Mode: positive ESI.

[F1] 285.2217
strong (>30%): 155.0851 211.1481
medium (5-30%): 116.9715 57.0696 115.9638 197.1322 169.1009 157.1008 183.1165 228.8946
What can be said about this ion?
Tentative composition C20H29O+. RT 11.6 min.
Assigned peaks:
57.0696 C4H9+
155.0851 C12H11+
157.1008 C12H13+
169.1009 C13H13+
183.1165 C14H15+
197.1322 C15H17+ (loss of C5H12O)
211.1481 C16H19+ (loss of C4H10O)

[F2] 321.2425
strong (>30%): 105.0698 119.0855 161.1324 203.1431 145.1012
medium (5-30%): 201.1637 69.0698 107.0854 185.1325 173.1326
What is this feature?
Likely formula C20H32O3 ([M+H]+, ion C20H33O3+). RT 11.6 min.
Assigned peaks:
69.0698 C5H9+
105.0698 C8H9+
107.0854 C8H11+
119.0855 C9H11+
145.1012 C11H13+
161.1324 C12H17+
173.1326 C13H17+
201.1637 C15H21+
203.1431 C14H19O+

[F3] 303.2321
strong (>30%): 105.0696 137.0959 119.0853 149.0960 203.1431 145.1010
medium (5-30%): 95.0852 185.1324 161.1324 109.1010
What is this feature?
Composition C20H31O2+; not identified further. RT 11.6 min.
Assigned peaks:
95.0852 C7H11+
105.0696 C8H9+
109.1010 C8H13+
119.0853 C9H11+
137.0959 C9H13O+
145.1010 C11H13+
149.0960 C10H13O+
161.1324 C12H17+
185.1324 C14H17+
203.1431 C14H19O+

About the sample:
Organism or sample type: Piper fimbriulatum
Study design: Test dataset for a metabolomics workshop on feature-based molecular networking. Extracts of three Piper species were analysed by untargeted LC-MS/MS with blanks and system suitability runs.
Sample metadata: method: Orbitrap ID-X, LC-MS/MS
Data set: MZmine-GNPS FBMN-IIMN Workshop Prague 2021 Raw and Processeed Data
